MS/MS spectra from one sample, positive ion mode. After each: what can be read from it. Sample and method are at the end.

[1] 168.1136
109.076  1000 <C6H9N2+ (loss of C2H5NO)>
116.966  48
123.080  25
126.103  207 <C6H12N3+ (loss of C2H2O)>
139.982  31
140.034  30
150.091  60
150.102  149 <C8H12N3+ (loss of H2O)>
151.075  38
168.113  394 <C8H14N3O+ precursor>
What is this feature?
Likely formula C8H13N3O ([M+H]+, ion C8H14N3O+). (p = 0.97). RT 54 s.
Candidates for C8H13N3O [M+H]+, with the chance of each: N-[2-(1-methylimidazol-4-yl)ethyl]acetamide, CC(=O)NCCc1cn(C)cn1 0.17 | CC(=O)N(C)CCc1c[nH]cn1 (in silico) 0.12 | N-[2-(2-methyl-1H-imidazol-5-yl)ethyl]acetamide, CC(=O)NCCc1cnc(C)[nH]1 0.09 | none of these 0.62

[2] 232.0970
72.081  67
144.081  835 <C10H10N+ (loss of C3H4O3)>
154.065  76 <C11H8N+ (loss of C2H6O3)>
159.100  68
168.081  284 <C12H10N+ (loss of CH2O2 + H2O)>
172.076  1000 <C11H10NO+ (loss of C2H4O2)>
196.076  285 <C13H10NO+ (loss of 2 H2O)>
202.085  54 <C12H12NO2+ (loss of CH2O)>
214.086  371 <C13H12NO2+ (loss of H2O)>
232.096  562 <C13H14NO3+ precursor>
Best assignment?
The ion is C13H14NO3+. (p = 0.99). RT 64 s.

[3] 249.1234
144.081  398 <C10H10N+ (loss of C3H7NO3)>
158.097  794 <C11H12N+ (loss of C2H5NO3)>
168.081  199 <C12H10N+ (loss of CH7NO3)>
172.076  601 <C11H10NO+ (loss of C2H7NO2)>
188.071  154 <C11H10NO2+ (loss of C2H7NO)>
197.011  104
214.086  628 <C13H12NO2+ (loss of H2O + NH3)>
231.113  259 <C13H15N2O2+ (loss of H2O)>
232.097  1000 <C13H14NO3+ (loss of NH3)>
249.125  111 <C13H17N2O3+ precursor>
What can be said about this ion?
Likely formula C13H16N2O3 ([M+H]+, ion C13H17N2O3+). (p = 0.80). RT 65 s.
Candidates for C13H16N2O3 [M+H]+, with the chance of each: 2-amino-3-[2-(2-hydroxyethyl)-1H-indol-3-yl]propanoic acid, NC(Cc1c(CCO)[nH]c2ccccc12)C(=O)O 0.19 | NC(CC12OCCC1Nc1ccccc12)C(=O)O 0.03 | NC(CC12CCOC1Nc1ccccc12)C(=O)O 0.03 | none of these 0.75

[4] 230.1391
83.879  61
86.097  75 <C5H12N+ (loss of C6H8O4)>
87.100  71
116.071  162 <C5H10NO2+ (loss of C6H10O2)>
117.074  157
166.122  188 <C10H16NO+ (loss of CH2O2 + H2O)>
167.004  62
184.133  1000 <C10H18NO2+ (loss of CH2O2)>
230.139  927 <C11H20NO4+ precursor>
Best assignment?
Likely formula C11H19NO4 ([M+H]+, ion C11H20NO4+). (p = 0.93). RT 71 s.
Candidates for C11H19NO4 [M+H]+, with the chance of each: CC(C)CC(C(=O)O)N1CCCC1C(=O)O 0.07 | O=C(O)CCCC(NC1CCCC1)C(=O)O 0.07 | none of these 0.86

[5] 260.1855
83.872  118
86.060  431 <C4H8NO+ (loss of C9H18O3)>
89.873  120
123.862  118
125.096  212 <C8H13O+ (loss of C5H13NO3)>
143.107  1000 <C8H15O2+ (loss of C5H11NO2)>
161.972  139
174.061  130
242.176  168 <C13H24NO3+ (loss of H2O)>
260.187  570 <C13H26NO4+ precursor>
Annotation?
The ion is C13H26NO4+. (p = 0.99). RT 104 s.

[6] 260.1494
70.065  104 <C4H8N+ (loss of C8H14O5)>
86.060  323 <C4H8NO+ (loss of C8H14O4)>
100.039  656 <C4H6NO2+ (loss of C8H16O3)>
118.050  198 <C4H8NO3+ (loss of C8H14O2)>
121.065  74 <C8H9O+ (loss of C4H13NO4)>
125.096  174 <C8H13O+ (loss of C4H9NO4)>
143.107  614 <C8H15O2+ (loss of C4H7NO3)>
146.045  1000 <C5H8NO4+ (loss of C7H14O)>
214.143  133 <C11H20NO3+ (loss of CH2O2)>
242.174  92
What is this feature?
Likely formula C12H21NO5 ([M+H]+, ion C12H22NO5+). (p = 0.92). RT 109 s.

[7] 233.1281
72.045  89 <C3H6NO+ (loss of C10H11NO)>
111.028  43
118.050  266
119.053  186
128.943  53
158.928  47
187.123  640 <C12H15N2+ (loss of CH2O2)>
233.128  1000 <C13H17N2O2+ precursor>
Which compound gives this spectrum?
Likely formula C13H16N2O2 ([M+H]+, ion C13H17N2O2+). (p = 0.95). RT 115 s.
Candidates for C13H16N2O2 [M+H]+, with the chance of each: Pirmagrel, O=C(O)CCCCCc1cccc2cncn12 0.33 | none of these 0.67

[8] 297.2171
60.081  33 <C3H10N+>
81.070  56 <C6H9+>
84.081  57 <C5H10N+>
86.096  18
109.065  565 <C7H9O+ (loss of C9H20N2O2)>
126.091  22
192.137  25 <C12H18NO+ (loss of C4H11NO2)>
194.154  31 <C12H20NO+ (loss of C4H9NO2)>
238.144  83 <C13H20NO3+ (loss of C3H9N)>
297.217  1000 <C16H29N2O3+ precursor>
What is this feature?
Likely formula C16H28N2O3 ([M+H]+, ion C16H29N2O3+). (p = 0.78). RT 118 s.

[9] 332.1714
70.065  210 <C4H8N+>
115.087  135 <C5H11N2O+>
116.070  111 <C5H10NO2+>
130.065  750 <C9H8N+>
158.093  189 <C6H12N3O2+ (loss of C10H10N2O)>
175.119  212 <C6H15N4O2+ (loss of C10H7NO)>
272.139  89 <C15H18N3O2+ (loss of CH4N2O)>
273.123  200 <C15H17N2O3+ (loss of CH5N3)>
315.145  156 <C16H19N4O3+ (loss of NH3)>
332.171  1000 <C16H22N5O3+ precursor>
What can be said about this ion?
Likely formula C16H21N5O3 ([M+H]+, ion C16H22N5O3+). (p = 0.96). RT 121 s.
Candidates for C16H21N5O3 [M+H]+, with the chance of each: N=C(N)NCCCC(NC(=O)Cc1c[nH]c2ccccc12)C(=O)O (in silico) 0.22 | none of these 0.78

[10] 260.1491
74.024  279 <C2H4NO2+ (loss of C10H18O3)>
97.101  77 <C7H13+ (loss of C5H9NO5)>
100.039  292 <C4H6NO2+ (loss of C8H16O3)>
123.117  119 <C9H15+ (loss of C3H7NO5)>
146.045  1000 <C5H8NO4+ (loss of C7H14O)>
187.133  223 <C10H19O3+ (loss of C2H3NO2)>
189.112  91 <C9H17O4+ (loss of C3H5NO)>
196.133  465 <C11H18NO2+ (loss of CH2O2 + H2O)>
214.143  386 <C11H20NO3+ (loss of CH2O2)>
260.151  85 <C12H22NO5+ precursor>
What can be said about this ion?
Likely formula C12H21NO5 ([M+H]+, ion C12H22NO5+). (p = 0.95). RT 133 s.

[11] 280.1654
85.028  72 <C4H5O2+ (loss of C10H17N3O)>
109.076  173 <C6H9N2+ (loss of C8H13NO3)>
124.087  1000 <C6H10N3+ (loss of C8H12O3)>
153.055  80 <C8H9O3+ (loss of C6H13N3)>
170.092  861 <C7H12N3O2+ (loss of C7H10O)>
185.081  198
223.054  87
234.160  196 <C13H20N3O+ (loss of CH2O2)>
259.066  85
280.166  321 <C14H22N3O3+ precursor>
What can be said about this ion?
Likely formula C14H21N3O3 ([M+H]+, ion C14H22N3O3+). (p = 0.84). RT 133 s.
Candidates for C14H21N3O3 [M+H]+, with the chance of each: CC(c1cnc[nH]1)C(NC(=O)C1CCCCC1)C(=O)O 0.24 | none of these 0.76

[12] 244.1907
81.070  51 <C6H9+ (loss of C7H17NO3)>
86.060  1000 <C4H8NO+ (loss of C9H18O2)>
107.086  43 <C8H11+ (loss of C5H15NO3)>
121.065  581 <C8H9O+ (loss of C5H17NO2)>
124.076  324 <C7H10NO+ (loss of C6H16O2)>
125.096  81 <C8H13O+ (loss of C5H13NO2)>
143.107  433 <C8H15O2+ (loss of C5H11NO)>
168.138  78 <C10H18NO+ (loss of C3H8O2)>
226.181  53 <C13H24NO2+ (loss of H2O)>
244.191  541 <C13H26NO3+ precursor>
Annotation?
Likely formula C13H25NO3 ([M+H]+, ion C13H26NO3+). (p = 0.80). RT 134 s.

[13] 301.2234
70.065  82 <C4H8N+>
71.061  37
71.086  69 <C5H11+>
115.087  91 <C5H11N2O+ (loss of C9H18N2O2)>
116.071  88 <C5H10NO2+ (loss of C9H19N3O)>
158.092  72 <C6H12N3O2+ (loss of C8H17NO)>
203.150  137 <C8H19N4O2+ (loss of C6H10O)>
214.144  228 <C11H20NO3+ (loss of C3H9N3)>
256.165  47 <C12H22N3O3+ (loss of C2H7N)>
301.223  1000 <C14H29N4O3+ precursor>
Best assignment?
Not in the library, but it fragments like Arg-C6:0 (CCCCCC(=O)NC(CCCNC(=N)N)C(=O)O) offset by +28.0313 = +C2H4. That gives C14H28N4O3 ([M+H]+). Treat the relationship as a lead only. RT 142 s.

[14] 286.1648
70.065  38
85.028  227 <C4H5O2+>
86.060  25
126.055  30
128.070  45 <C6H10NO2+ (loss of C8H14O3)>
142.086  46 <C7H12NO2+ (loss of C7H12O3)>
144.065  192 <C6H10NO3+ (loss of C8H14O2)>
172.060  1000 <C7H10NO4+ (loss of C7H14O)>
240.159  83 <C13H22NO3+ (loss of CH2O2)>
286.166  43 <C14H24NO5+ precursor>
Best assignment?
Likely formula C14H23NO5 ([M+H]+, ion C14H24NO5+). Class: Carboxylic acids and derivatives. (p = 0.94). RT 146 s.

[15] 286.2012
60.081  90 <C3H10N+>
85.028  784 <C4H5O2+>
125.096  54 <C8H13O+ (loss of C7H15NO3)>
126.055  42 <C6H8NO2+ (loss of C9H20O2)>
128.070  46 <C6H10NO2+ (loss of C9H18O2)>
144.065  173 <C6H10NO3+ (loss of C9H18O)>
172.060  1000 <C7H10NO4+ (loss of C8H18)>
227.128  71 <C12H19O4+ (loss of C3H9N)>
240.159  79 <C13H22NO3+ (loss of C2H6O)>
286.201  254 <C15H28NO4+ precursor>
What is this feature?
[M+H]+ of CAR 8:1, C15H27NO4 (rule-based lipid annotation). RT 147 s.

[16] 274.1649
74.024  43 <C2H4NO2+>
86.060  68 <C4H8NO+ (loss of C9H16O4)>
87.044  180 <C4H7O2+ (loss of C9H17NO3)>
112.076  115 <C6H10NO+ (loss of C7H14O4)>
114.055  1000 <C5H8NO2+ (loss of C8H16O3)>
142.050  720 <C6H8NO3+ (loss of C7H16O2)>
160.060  937 <C6H10NO4+ (loss of C7H14O)>
228.160  48 <C12H22NO3+ (loss of CH2O2)>
274.165  167 <C13H24NO5+ precursor>
What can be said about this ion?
Likely formula C13H23NO5 ([M+H]+, ion C13H24NO5+). (p = 0.99). RT 148 s.
Candidates for C13H23NO5 [M+H]+, with the chance of each: CCCCCC(=O)CC(NCCCC(=O)O)C(=O)O (in silico) 0.21 | none of these 0.79

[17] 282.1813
95.085  63 <C7H11+ (loss of C7H13N3O3)>
109.076  123 <C6H9N2+ (loss of C8H15NO3)>
124.087  1000 <C6H10N3+ (loss of C8H14O3)>
170.092  842 <C7H12N3O2+ (loss of C7H12O)>
236.176  115 <C13H22N3O+ (loss of CH2O2)>
264.170  47 <C14H22N3O2+ (loss of H2O)>
265.141  52
282.181  386 <C14H24N3O3+ precursor>
Annotation?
Likely formula C14H23N3O3 ([M+H]+, ion C14H24N3O3+). (p = 0.99). RT 154 s.
Candidates for C14H23N3O3 [M+H]+, with the chance of each: CCCCCCC(=O)NC(Cc1cncn1C)C(=O)O (in silico) 0.15 | CCCCCCC(=O)NC(Cc1cn(C)cn1)C(=O)O (in silico) 0.07 | none of these 0.78

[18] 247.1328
95.049  386 <C6H7O+ (loss of C9H12O2)>
105.070  282 <C8H9+ (loss of C7H10O3)>
123.080  375 <C8H11O+ (loss of C7H8O2)>
124.087  323
145.101  407 <C11H13+ (loss of C4H6O3)>
159.080  362 <C11H11O+ (loss of C4H8O2)>
187.111  322 <C13H15O+ (loss of C2H4O2)>
199.111  567 <C14H15O+ (loss of CH4O2)>
229.121  317 <C15H17O2+ (loss of H2O)>
247.132  1000 <C15H19O3+ precursor>
What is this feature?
The ion is C15H19O3+. (p = 1.00). RT 156 s.

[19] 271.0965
153.070  220 <C12H9+ (loss of C4H6O4)>
155.085  310 <C12H11+ (loss of C4H4O4)>
165.070  1000 <C13H9+ (loss of C3H6O4)>
181.065  208 <C13H9O+ (loss of C3H6O3)>
183.080  668 <C13H11O+ (loss of C3H4O3)>
193.064  345 <C14H9O+ (loss of C2H6O3)>
211.076  802 <C14H11O2+ (loss of C2H4O2)>
221.060  336 <C15H9O2+ (loss of CH6O2)>
239.071  225 <C15H11O3+ (loss of CH4O)>
271.094  677 <C16H15O4+ precursor>
Annotation?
Likely formula C16H14O4 ([M+H]+, ion C16H15O4+). (p = 0.92). RT 162 s.
Candidates for C16H14O4 [M+H]+, with the chance of each: COc1cc(C=Cc2ccc(O)c(C=O)c2)ccc1O 0.12 | COc1cc(C=Cc2ccc(O)cc2)cc(C=O)c1O (in silico) 0.05 | none of these 0.83

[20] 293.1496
84.081  458 <C5H10N+>
105.033  237 <C7H5O+ (loss of C8H16N2O3)>
126.091  1000 <C7H12NO+ (loss of C8H9NO3)>
275.139  39
What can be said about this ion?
Likely formula C15H20N2O4 ([M+H]+, ion C15H21N2O4+). Class: Benzene and substituted derivatives. (p = 1.00). RT 167 s.
Candidates for C15H20N2O4 [M+H]+, with the chance of each: 2-acetamido-6-benzamidohexanoic acid, CC(=O)NC(CCCCNC(=O)c1ccccc1)C(=O)O 0.25 | 6-acetamido-2-benzamidohexanoic acid, CC(=O)NCCCCC(NC(=O)c1ccccc1)C(=O)O (in silico) 0.12 | none of these 0.63

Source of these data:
Source given for the study: environmental samples
Acquired on: Q Exactive
Method: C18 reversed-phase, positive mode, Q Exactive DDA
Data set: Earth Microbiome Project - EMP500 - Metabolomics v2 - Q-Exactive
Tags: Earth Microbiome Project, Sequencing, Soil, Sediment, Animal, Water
